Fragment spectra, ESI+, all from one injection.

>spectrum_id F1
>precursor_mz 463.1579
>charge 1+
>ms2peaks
287.1257/100% C15H20NaO4+
287.2126/5%
463.1584/17% C21H28NaO10+ (precursor)
$$$$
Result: Ion C21H28NaO10+, likely [M+Na]+ of C21H28O10; structure open. (p = 0.94). CE 20.

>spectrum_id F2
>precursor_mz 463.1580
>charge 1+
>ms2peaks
199.0215/4% C6H8NaO6+
201.0551/6% C12H9O3+
202.0587/6%
259.0858/6%
287.1260/100% C15H20NaO4+
287.2126/13%
$$$$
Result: Ion C21H28NaO10+, likely [M+Na]+ of C21H28O10; structure open. (p = 0.94). CE 30.

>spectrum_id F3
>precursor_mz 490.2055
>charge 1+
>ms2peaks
314.1730/100% C17H25NNaO3+
490.2053/23% C23H33NNaO9+ (precursor)
$$$$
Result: Composition C23H33NNaO9+; not identified further. (p = 0.91). CE 25.

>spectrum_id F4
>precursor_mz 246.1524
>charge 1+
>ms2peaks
107.0854/7% C8H11+
109.1013/39% C8H13+
123.1167/4% C9H15+
133.1013/19% C10H13+
151.1118/19% C10H15O+ loss of C2H9NOS
181.9732/6%
182.0634/15%
183.0838/10% C10H15OS+ loss of C2H9NO
200.0739/7%
201.0947/13% C10H17O2S+ loss of C2H7N
205.0158/8%
205.0536/4%
210.0582/4%
223.0643/22%
228.0686/19%
229.1257/100% C12H21O2S+ loss of NH3
241.0748/9%
246.1488/6%
$$$$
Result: Composition C12H24NO2S+; not identified further. (p = 0.97). CE 15.

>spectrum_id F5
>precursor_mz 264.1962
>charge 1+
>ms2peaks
58.0654/100% C3H8N+
149.0966/7% C10H13O+
150.0999/12%
223.0646/9%
238.0842/9%
241.0168/7%
241.0751/21%
241.1115/5%
246.1856/5% C16H24NO+ loss of H2O
259.0283/9%
259.0856/5%
260.0359/5%
264.1961/9% C16H26NO2+ (precursor)
$$$$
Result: Ion C16H26NO2+, likely [M+H]+ of C16H25NO2; structure open. (p = 1.00). CE 25.
Chance of each structure for C16H25NO2 [M+H]+: 0.32 Tramadol, COc1cccc(C2(O)CCCCC2CN(C)C)c1 | 0.03 Desvenlafaxine, CN(C)CC(c1ccc(O)cc1)C1(O)CCCCC1 | 0.65 none of these

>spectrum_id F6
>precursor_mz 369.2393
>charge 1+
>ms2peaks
100.0761/51% C5H10NO+
169.1340/100% C9H17N2O+
269.1500/5% C13H21N2O4+
270.1708/5% C14H24NO4+ loss of C5H9NO
351.2285/5% C19H31N2O4+ loss of H2O
369.2393/89% C19H33N2O5+ (precursor)
$$$$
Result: Tentative composition C19H33N2O5+. (p = 0.90). CE 25.

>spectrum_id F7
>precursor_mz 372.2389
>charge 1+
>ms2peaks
60.0811/17% C3H10N+
81.0700/11% C6H9+
85.0288/100% C4H5O2+
89.0601/20% C4H9O2+
90.0632/4%
93.0702/4% C7H9+
95.0857/8% C7H11+
105.0701/5% C8H9+
107.0856/5% C8H11+
109.1014/5% C8H13+
119.0856/6% C9H11+
121.1014/8% C9H13+
123.1169/7% C9H15+
133.1012/5% C10H13+
144.1022/6% C7H14NO2+
147.1173/41% C11H15+
148.0043/5%
149.1329/4% C11H17+
157.0496/4% C7H9O4+
159.1170/5% C12H15+
165.1278/26% C11H17O+
173.1328/6% C13H17+
175.1119/9% C12H15O+
178.2272/8%
185.1328/5% C14H17+
193.1226/13% C12H17O2+
196.1336/4% C11H18NO2+
197.0815/5% C10H13O4+
229.1584/4% C16H21O+
267.1594/49% C15H23O4+
284.1322/13%
319.2431/6%
337.2529/11%
349.1515/7%
354.2811/7%
372.2388/59% C19H34NO6+ (precursor)
$$$$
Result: [M+H]+ of CAR 12:2;O2, C19H33NO6 (rule-based lipid annotation). CE 30.

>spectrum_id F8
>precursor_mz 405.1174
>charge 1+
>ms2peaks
105.0335/8% C7H5O+
151.0388/18% C8H7O3+
229.0856/100% C14H13O3+
$$$$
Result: Ion C20H21O9+, likely [M+H]+ of C20H20O9; structure open. (p = 0.99). CE 30.
Chance of each structure for C20H20O9 [M+H]+: 0.20 COc1ccc(C(=O)c2ccccc2)c(OC2OC(C(=O)O)C(O)C(O)C2O)c1 (in silico) | 0.80 none of these

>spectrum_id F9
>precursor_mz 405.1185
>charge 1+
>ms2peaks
105.0338/6% C7H5O+
151.0393/15% C8H7O3+
229.0862/100% C14H13O3+
285.1164/6%
303.1272/11%
343.1585/8%
361.1690/17%
369.1742/17%
375.1846/7%
379.1799/10%
387.1847/25%
393.1954/8%
$$$$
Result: Ion C20H21O9+, likely [M+H]+ of C20H20O9; structure open. (p = 0.94). CE 30.

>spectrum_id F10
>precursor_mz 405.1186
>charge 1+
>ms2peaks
151.0393/6% C8H7O3+
229.0863/100% C14H13O3+
303.1272/8%
343.1587/4%
361.1691/14%
369.1742/13%
375.1850/6%
379.1799/12%
387.1848/23%
393.1954/8%
$$$$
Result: Ion C20H21O9+, likely [M+H]+ of C20H20O9; structure open. (p = 0.95). CE 25.

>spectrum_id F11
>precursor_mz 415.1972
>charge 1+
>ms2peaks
89.0601/31% C4H9O2+
123.0807/12% C8H11O+
133.0863/42% C6H13O3+
160.0807/5%
161.1328/5% C12H17+
177.1123/19% C8H17O4+
178.2261/9%
203.1430/13% C14H19O+
221.1399/6%
221.1540/39% C14H21O2+
228.8923/6%
231.0648/6%
239.1078/5%
239.1437/6% C17H19O+
239.1647/100% C14H23O3+
249.0764/7%
251.1647/5% C15H23O3+
257.1752/14% C14H25O4+
277.2383/5%
290.1039/6%
309.1924/6%
320.0200/6%
327.2031/6%
351.1811/6% C19H27O6+ loss of CH2O2 + H2O
361.1646/12% C20H25O6+ loss of 3 H2O
369.1102/8%
369.1901/6%
373.1687/10%
374.1314/15%
379.1765/22% C20H27O7+ loss of 2 H2O
391.1804/8%
392.1404/25%
392.1842/16%
397.1868/48% C20H29O8+ loss of H2O
410.1940/29%
415.2031/47%
$$$$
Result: Ion C20H31O9+; neutral C20H30O9, RDBE 6; structure open. CE 10.

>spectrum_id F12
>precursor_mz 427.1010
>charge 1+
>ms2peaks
115.0447/6%
161.1331/5% C12H17+
181.0110/15% C6H6NaO5+
199.0219/58% C6H8NaO6+
241.0743/6%
251.0685/100% C14H12NaO3+
251.0929/5%
251.1260/66%
264.0899/6%
269.1064/18%
287.0773/30% C12H15O8+
287.1173/11%
305.0876/47% C12H17O9+
310.0930/10%
328.1189/5%
329.0881/18% C14H17O9+ loss of C6H3Na
343.3151/6%
350.0228/5%
352.1046/7%
409.2524/6%
$$$$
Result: Ion C20H20NaO9+, likely [M+Na]+ of C20H20O9; structure open. (p = 0.92). CE 40.
Chance of each structure for C20H20O9 [M+Na]+: 0.23 Resveratrol-3-O-glucuronide, O=C(O)C1OC(Oc2cc(O)cc(C=Cc3ccc(O)cc3)c2)C(O)C(O)C1O | 0.23 Resveratrol 4'-O-glucuronide, O=C(O)C1OC(Oc2ccc(C=Cc3cc(O)cc(O)c3)cc2)C(O)C(O)C1O | 0.03 O=C(c1ccccc1)C(O)c1ccccc1OC1OC(C(=O)O)C(O)C(O)C1O | 0.51 none of these

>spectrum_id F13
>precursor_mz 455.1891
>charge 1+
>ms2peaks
279.1569/100% C14H24NaO4+
395.2019/9%
$$$$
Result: Composition C20H32NaO10+; not identified further. (p = 0.99). CE 40.

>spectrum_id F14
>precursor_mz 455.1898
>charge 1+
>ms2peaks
259.0859/6%
277.0965/9%
279.1572/100% C14H24NaO4+
279.1935/17% C15H28NaO3+
$$$$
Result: Composition C20H32NaO10+; not identified further. (p = 0.99). CE 40.

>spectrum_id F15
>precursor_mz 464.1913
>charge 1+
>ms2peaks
203.0702/40% C12H11O3+
288.1592/100% C17H22NO3+
$$$$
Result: Ion C23H30NO9+, likely [M+H]+ of C23H29NO9; structure open. (p = 0.99). CE 30.
Chance of each structure for C23H29NO9 [M+H]+: 0.21 COc1cc(C=CC=CC(=O)N2CCCCC2)ccc1OC1OC(C(=O)O)C(O)C(O)C1O (in silico) | 0.03 COc1ccc(C=CC=CC(=O)N2CCCCC2)cc1OC1OC(C(=O)O)C(O)C(O)C1O (in silico) | 0.76 none of these

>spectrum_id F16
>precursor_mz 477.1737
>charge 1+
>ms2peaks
114.0664/2%
116.8551/1%
177.1119/1% C8H17O4+
178.2219/5%
181.9629/1%
182.1177/2%
293.1868/2%
300.1578/1%
301.1071/1% C17H17O5+
301.1419/30% C16H22NaO4+
301.1811/1% C19H25O3+
413.7201/1%
459.2386/1%
477.1740/100% C22H30NaO10+ (precursor)
$$$$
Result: Composition C22H30NaO10+; not identified further. (p = 0.92). CE 20.

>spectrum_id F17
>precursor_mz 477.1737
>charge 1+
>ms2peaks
85.0286/12% C4H5O2+
89.0598/5% C4H9O2+
93.0701/6% C7H9+
137.0602/6% C8H9O2+
143.8657/5%
159.1169/9% C12H15+
160.8600/4%
177.1288/5%
199.0219/12% C6H8NaO6+
231.0316/5%
279.0912/6%
281.3153/5%
290.7167/5%
301.1416/100% C16H22NaO4+
319.1406/9%
337.0750/7%
348.4268/5%
351.2285/5%
356.0468/23%
364.7415/6%
385.0638/4%
451.9448/5%
477.1737/13% C22H30NaO10+ (precursor)
$$$$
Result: Composition C22H30NaO10+; not identified further. (p = 0.95). CE 40.

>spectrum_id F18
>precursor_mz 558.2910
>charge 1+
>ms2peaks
114.0661/4%
320.0677/7%
329.2103/4%
347.2210/48%
365.2320/100% C21H33O5+
518.1085/5%
541.2638/6% C27H41O11+ loss of NH3
558.2912/44% C27H44NO11+ (precursor)
$$$$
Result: Ion C27H44NO11+, likely [M+NH4]+ of C27H40O11; structure open. (p = 0.94). CE 10.
Chance of each structure for C27H40O11 [M+NH4]+: 0.05 CC12CCC(O)CC1CCC1C2C(=O)CC2(C)C1CCC2(O)C(=O)COC1OC(C(=O)O)C(O)C(O)C1O | 0.05 CC12CCC(OC3OC(C(=O)O)C(O)C(O)C3O)CC1CCC1C2C(=O)CC2(C)C1CCC2(O)C(=O)CO | 0.90 none of these

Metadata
Source given for the study: Homo sapiens
Dataset: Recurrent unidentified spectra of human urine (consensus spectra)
